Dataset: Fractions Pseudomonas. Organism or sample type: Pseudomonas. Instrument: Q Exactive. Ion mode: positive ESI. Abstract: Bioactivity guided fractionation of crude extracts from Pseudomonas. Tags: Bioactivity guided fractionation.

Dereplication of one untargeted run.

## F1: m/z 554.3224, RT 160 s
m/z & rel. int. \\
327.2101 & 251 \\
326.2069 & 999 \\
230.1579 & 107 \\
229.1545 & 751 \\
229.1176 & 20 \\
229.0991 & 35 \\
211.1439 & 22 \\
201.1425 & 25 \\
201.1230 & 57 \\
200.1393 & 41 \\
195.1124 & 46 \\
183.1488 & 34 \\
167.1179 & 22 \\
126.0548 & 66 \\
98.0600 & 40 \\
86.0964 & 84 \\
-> C26H44N5O8+; most likely C26H43N5O8 as [M+H]+. No structure assigned. (p = 0.92).
Fragment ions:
  86.0964 C5H12N+
  126.0548 C6H8NO2+
  195.1124 C10H15N2O2+
  200.1393 C9H18N3O2+
  201.1230 C9H17N2O3+
  229.1545 C11H21N2O3+
  326.2069 C16H28N3O4+
Chance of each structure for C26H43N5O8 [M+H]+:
  CCC(C)C(NC(=O)C1CCCN1C(=O)C1CCCN1C(=O)C(NC(=O)C(N)CC(=O)O)C(C)CC)C(=O)O (in silico) 8%
  CCC(C)C(NC(=O)C(N)CC(=O)O)C(=O)N1CCCC1C(=O)N1CCCC1C(=O)NC(CC(C)C)C(=O)O (in silico) 3%
  something else 89%

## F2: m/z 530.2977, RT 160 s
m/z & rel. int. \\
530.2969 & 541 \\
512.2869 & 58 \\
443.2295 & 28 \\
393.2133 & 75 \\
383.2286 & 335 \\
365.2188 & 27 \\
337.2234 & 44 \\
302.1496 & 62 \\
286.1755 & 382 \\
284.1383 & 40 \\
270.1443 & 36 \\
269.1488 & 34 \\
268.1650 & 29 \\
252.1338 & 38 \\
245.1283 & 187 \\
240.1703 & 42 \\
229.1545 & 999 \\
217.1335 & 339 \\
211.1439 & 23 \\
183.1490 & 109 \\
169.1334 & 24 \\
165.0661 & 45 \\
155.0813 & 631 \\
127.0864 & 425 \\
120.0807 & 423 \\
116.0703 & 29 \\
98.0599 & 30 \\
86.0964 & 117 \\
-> C27H40N5O6+; most likely C27H39N5O6 as [M+H]+. No structure assigned. Class: Polypeptides. (p = 0.98).
Fragment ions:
  86.0964 C5H12N+
  120.0807 C8H10N+
  127.0864 C6H11N2O+
  155.0813 C7H11N2O2+
  165.0661 C8H9N2O2+
  183.1490 C10H19N2O+
  217.1335 C13H17N2O+
  229.1545 C11H21N2O3+
  240.1703 C12H22N3O2+
  245.1283 C14H17N2O2+
  286.1755 C13H24N3O4+
  302.1496 C16H20N3O3+
  337.2234 C17H29N4O3+
  383.2286 C18H31N4O5+
  393.2133 C19H29N4O5+
  512.2869 C27H38N5O5+ (H2O lost)
  530.2969 C27H40N5O6+ (precursor)
Chance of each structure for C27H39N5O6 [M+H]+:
  CCC(C)C(NC(=O)C1CCCN1C(=O)CNC(=O)C1CCCN1C(=O)C(N)Cc1ccccc1)C(=O)O 30%
  CC(C)CC(NC(=O)C1CCCN1C(=O)CNC(=O)C1CCCN1C(=O)C(N)Cc1ccccc1)C(=O)O (in silico) 7%
  something else 63%

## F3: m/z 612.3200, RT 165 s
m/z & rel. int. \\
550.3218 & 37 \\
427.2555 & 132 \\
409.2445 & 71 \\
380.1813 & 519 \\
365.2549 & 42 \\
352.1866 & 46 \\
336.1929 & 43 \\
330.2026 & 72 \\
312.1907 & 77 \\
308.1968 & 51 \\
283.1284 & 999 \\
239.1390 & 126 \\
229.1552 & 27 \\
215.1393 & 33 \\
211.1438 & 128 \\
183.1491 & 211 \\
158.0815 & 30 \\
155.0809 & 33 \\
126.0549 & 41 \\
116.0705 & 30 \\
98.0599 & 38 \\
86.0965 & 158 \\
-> No annotation.

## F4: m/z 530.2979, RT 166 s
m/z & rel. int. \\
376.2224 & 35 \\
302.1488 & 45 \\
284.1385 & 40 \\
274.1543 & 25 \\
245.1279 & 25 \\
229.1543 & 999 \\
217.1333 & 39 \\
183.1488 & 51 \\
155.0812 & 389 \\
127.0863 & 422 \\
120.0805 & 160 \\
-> C27H40N5O6+; most likely C27H39N5O6 as [M+H]+. No structure assigned. Class: Polypeptides. (p = 0.98).
Fragment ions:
  120.0805 C8H10N+
  127.0863 C6H11N2O+
  155.0812 C7H11N2O2+
  183.1488 C10H19N2O+
  229.1543 C11H21N2O3+
  302.1488 C16H20N3O3+
Chance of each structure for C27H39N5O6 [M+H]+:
  CCC(C)C(NC(=O)C1CCCN1C(=O)C(Cc1ccccc1)NC(=O)C1CCCN1C(=O)CN)C(=O)O 49%
  CC(C)CC(NC(=O)C1CCCN1C(=O)C(Cc1ccccc1)NC(=O)C1CCCN1C(=O)CN)C(=O)O 21%
  something else 30%

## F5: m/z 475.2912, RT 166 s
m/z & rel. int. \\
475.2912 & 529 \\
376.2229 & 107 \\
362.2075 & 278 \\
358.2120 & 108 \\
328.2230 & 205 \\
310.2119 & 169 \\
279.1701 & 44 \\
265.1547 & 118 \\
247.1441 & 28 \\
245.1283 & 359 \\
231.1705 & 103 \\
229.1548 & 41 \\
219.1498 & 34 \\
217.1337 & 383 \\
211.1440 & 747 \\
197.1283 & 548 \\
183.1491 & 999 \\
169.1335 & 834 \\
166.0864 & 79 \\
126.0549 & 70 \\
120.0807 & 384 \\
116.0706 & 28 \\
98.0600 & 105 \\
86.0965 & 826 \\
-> C25H39N4O5+; most likely C25H38N4O5 as [M+H]+. No structure assigned. Class: Polypeptides. (p = 0.99).
Fragment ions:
  86.0965 C5H12N+
  98.0600 C5H8NO+
  120.0807 C8H10N+
  126.0549 C6H8NO2+
  166.0864 C9H12NO2+
  169.1335 C9H17N2O+
  183.1491 C10H19N2O+
  197.1283 C10H17N2O2+
  211.1440 C11H19N2O2+
  217.1337 C13H17N2O+
  229.1548 C11H21N2O3+
  231.1705 C11H23N2O3+
  245.1283 C14H17N2O2+
  265.1547 C14H21N2O3+
  279.1701 C15H23N2O3+
  310.2119 C16H28N3O3+
  328.2230 C16H30N3O4+
  358.2120 C20H28N3O3+
  362.2075 C19H28N3O4+
  376.2229 C20H30N3O4+ (C5H9NO lost)
  475.2912 C25H39N4O5+ (precursor)
Chance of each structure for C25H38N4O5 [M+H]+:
  CC(C)CC(N)C(=O)N1CCCC1C(=O)NC(C(=O)NC(Cc1ccccc1)C(=O)O)C(C)C (in silico) 9%
  CCC(C)C(N)C(=O)N1CCCC1C(=O)NC(C(=O)NC(Cc1ccccc1)C(=O)O)C(C)C (in silico) 8%
  something else 83%

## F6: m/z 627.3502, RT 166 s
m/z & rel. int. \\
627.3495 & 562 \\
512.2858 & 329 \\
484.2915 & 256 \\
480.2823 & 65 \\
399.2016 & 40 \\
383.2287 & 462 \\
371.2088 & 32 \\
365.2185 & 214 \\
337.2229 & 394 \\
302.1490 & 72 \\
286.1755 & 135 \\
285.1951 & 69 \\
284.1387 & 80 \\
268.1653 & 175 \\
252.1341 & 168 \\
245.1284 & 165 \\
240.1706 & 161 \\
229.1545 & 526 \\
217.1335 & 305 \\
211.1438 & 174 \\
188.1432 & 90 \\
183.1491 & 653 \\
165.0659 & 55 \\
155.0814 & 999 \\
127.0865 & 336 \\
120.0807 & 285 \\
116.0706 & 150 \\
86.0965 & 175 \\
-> C32H47N6O7+; most likely C32H46N6O7 as [M+H]+. No structure assigned. (p = 0.98).
Fragment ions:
  86.0965 C5H12N+
  116.0706 C5H10NO2+
  120.0807 C8H10N+
  127.0865 C6H11N2O+
  155.0814 C7H11N2O2+
  165.0659 C8H9N2O2+
  183.1491 C10H19N2O+
  188.1432 C13H18N+
  211.1438 C11H19N2O2+
  217.1335 C13H17N2O+
  229.1545 C11H21N2O3+
  240.1706 C12H22N3O2+
  245.1284 C14H17N2O2+
  252.1341 C12H18N3O3+
  268.1653 C13H22N3O3+
  284.1387 C16H18N3O2+
  285.1951 C18H25N2O+
  286.1755 C13H24N3O4+
  302.1490 C16H20N3O3+
  365.2185 C18H29N4O4+
  383.2287 C18H31N4O5+
  399.2016 C21H27N4O4+
  480.2823 C23H38N5O6+
  484.2915 C26H38N5O4+
  512.2858 C27H38N5O5+
  627.3495 C32H47N6O7+ (precursor)
Chance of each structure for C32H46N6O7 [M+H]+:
  Isoleucine, L-prolyl-phenylalanyl-prolylglycyl-prolyl-, CCC(C)C(NC(=O)C1CCCN1C(=O)CNC(=O)C1CCCN1C(=O)C(Cc1ccccc1)NC(=O)C1CCCN1)C(=O)O 14%
  CC(C)CC(NC(=O)C1CCCN1C(=O)CNC(=O)C1CCCN1C(=O)C(N)Cc1ccccc1)C(=O)N1CCCC1C(=O)O (in silico) 5%
  CCC(C)C(NC(=O)C1CCCN1C(=O)CNC(=O)C1CCCN1C(=O)C(N)Cc1ccccc1)C(=O)N1CCCC1C(=O)O (in silico) 3%
  something else 78%

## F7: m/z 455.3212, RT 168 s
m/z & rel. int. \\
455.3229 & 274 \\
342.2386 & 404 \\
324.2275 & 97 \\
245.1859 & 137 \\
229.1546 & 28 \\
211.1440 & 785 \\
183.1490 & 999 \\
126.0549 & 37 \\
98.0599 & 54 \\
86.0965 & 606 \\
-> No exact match. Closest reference: diprotin A, CCC(C)C(N)C(=O)N1CCCC1C(=O)NC(C(=O)O)C(C)CC ([M+H]+ 342.2387), shifted by +113.0841 (+C6H11NO). So [M+H]+ of C23H42N4O5. Most simply a leucine or isoleucine residue added, position undetermined. The link is tentative.
Fragment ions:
  86.0965 C5H12N+
  98.0599 C5H8NO+
  126.0549 C6H8NO2+
  183.1490 C10H19N2O+
  211.1440 C11H19N2O2+
  229.1546 C11H21N2O3+
  245.1859 C12H25N2O3+
  324.2275 C17H30N3O3+
  342.2386 C17H32N3O4+
  455.3229 C23H43N4O5+ (precursor)

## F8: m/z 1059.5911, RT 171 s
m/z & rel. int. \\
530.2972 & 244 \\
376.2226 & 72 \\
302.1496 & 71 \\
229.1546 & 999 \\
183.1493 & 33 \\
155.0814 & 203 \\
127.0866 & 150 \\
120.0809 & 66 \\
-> The ion is C54H79N10O12+. Class: Polypeptides. (p = 0.96).
Fragment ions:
  120.0809 C8H10N+
  127.0866 C6H11N2O+
  155.0814 C7H11N2O2+
  229.1546 C11H21N2O3+
  302.1496 C16H20N3O3+
Chance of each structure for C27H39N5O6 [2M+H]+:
  CCC(C)C(NC(=O)C1CCCN1C(=O)C(Cc1ccccc1)NC(=O)C1CCCN1C(=O)CN)C(=O)O 30%
  CC(C)CC(NC(=O)C1CCCN1C(=O)C(Cc1ccccc1)NC(=O)C1CCCN1C(=O)CN)C(=O)O 21%
  something else 49%

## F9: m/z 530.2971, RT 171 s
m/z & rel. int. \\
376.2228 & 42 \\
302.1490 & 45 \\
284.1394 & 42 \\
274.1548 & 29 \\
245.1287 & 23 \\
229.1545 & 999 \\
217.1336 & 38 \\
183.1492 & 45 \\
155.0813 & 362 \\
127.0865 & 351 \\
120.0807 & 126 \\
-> C27H40N5O6+; most likely C27H39N5O6 as [M+H]+. No structure assigned. Class: Polypeptides. (p = 0.98).
Fragment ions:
  120.0807 C8H10N+
  127.0865 C6H11N2O+
  155.0813 C7H11N2O2+
  183.1492 C10H19N2O+
  229.1545 C11H21N2O3+
  284.1394 C16H18N3O2+
  302.1490 C16H20N3O3+
  376.2228 C20H30N3O4+
Chance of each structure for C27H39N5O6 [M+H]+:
  CCC(C)C(NC(=O)C1CCCN1C(=O)C(Cc1ccccc1)NC(=O)C1CCCN1C(=O)CN)C(=O)O 49%
  CC(C)CC(NC(=O)C1CCCN1C(=O)C(Cc1ccccc1)NC(=O)C1CCCN1C(=O)CN)C(=O)O 21%
  something else 30%

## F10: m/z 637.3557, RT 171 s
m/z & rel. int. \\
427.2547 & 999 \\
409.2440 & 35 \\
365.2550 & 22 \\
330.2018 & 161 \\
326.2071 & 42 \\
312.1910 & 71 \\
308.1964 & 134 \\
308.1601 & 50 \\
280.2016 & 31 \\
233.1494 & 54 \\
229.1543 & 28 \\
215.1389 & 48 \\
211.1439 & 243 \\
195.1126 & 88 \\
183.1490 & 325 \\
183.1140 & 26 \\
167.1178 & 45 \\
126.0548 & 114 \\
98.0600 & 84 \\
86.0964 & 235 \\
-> C30H49N6O9+; most likely C30H48N6O9 as [M+H]+. No structure assigned. Class: Polypeptides. (p = 0.97).
Fragment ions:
  86.0964 C5H12N+
  98.0600 C5H8NO+
  126.0548 C6H8NO2+
  167.1178 C9H15N2O+
  183.1490 C10H19N2O+
  195.1126 C10H15N2O2+
  211.1439 C11H19N2O2+
  215.1389 C10H19N2O3+
  233.1494 C10H21N2O4+
  308.1601 C15H22N3O4+
  308.1964 C16H26N3O3+
  312.1910 C15H26N3O4+
  326.2071 C16H28N3O4+
  330.2018 C15H28N3O5+
  427.2547 C20H35N4O6+
Chance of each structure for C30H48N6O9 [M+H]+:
  CCC(C)C(NC(=O)C1CCCN1C(=O)C1CCCN1C(=O)C(NC(=O)C1CCC(=O)N1)C(C)C)C(=O)NC(C(=O)O)C(C)O (in silico) 7%
  CC(C)CC(NC(=O)C1CCCN1C(=O)C1CCCN1C(=O)C(NC(=O)C1CCC(=O)N1)C(C)C)C(=O)NC(C(=O)O)C(C)O (in silico) 7%
  something else 86%

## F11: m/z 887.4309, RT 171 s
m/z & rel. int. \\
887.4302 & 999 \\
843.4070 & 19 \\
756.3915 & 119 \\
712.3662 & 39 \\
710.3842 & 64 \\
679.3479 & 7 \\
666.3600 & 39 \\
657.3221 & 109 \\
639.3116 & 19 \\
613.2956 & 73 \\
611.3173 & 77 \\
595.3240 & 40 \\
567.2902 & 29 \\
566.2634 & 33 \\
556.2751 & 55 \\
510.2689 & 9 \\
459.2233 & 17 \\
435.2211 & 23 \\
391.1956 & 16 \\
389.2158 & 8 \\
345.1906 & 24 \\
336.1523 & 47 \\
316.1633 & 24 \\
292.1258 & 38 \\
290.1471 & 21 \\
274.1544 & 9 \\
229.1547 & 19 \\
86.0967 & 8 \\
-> No annotation.

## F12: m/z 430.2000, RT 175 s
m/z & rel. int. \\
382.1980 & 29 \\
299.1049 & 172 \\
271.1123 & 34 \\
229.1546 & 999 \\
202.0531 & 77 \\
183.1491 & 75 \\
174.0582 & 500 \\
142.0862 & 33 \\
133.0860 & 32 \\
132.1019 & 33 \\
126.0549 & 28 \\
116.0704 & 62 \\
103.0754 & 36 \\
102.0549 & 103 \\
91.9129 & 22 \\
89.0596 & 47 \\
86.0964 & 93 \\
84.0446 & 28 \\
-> C19H32N3O6S+; most likely C19H31N3O6S as [M+H]+. No structure assigned. Class: Carboxylic acids and derivatives. (p = 0.90).
Fragment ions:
  86.0964 C5H12N+
  89.0596 C4H9O2+
  102.0549 C4H8NO2+
  116.0704 C5H10NO2+
  174.0582 C7H12NO2S+
  183.1491 C10H19N2O+
  202.0531 C8H12NO3S+
  229.1546 C11H21N2O3+
  299.1049 C13H19N2O4S+
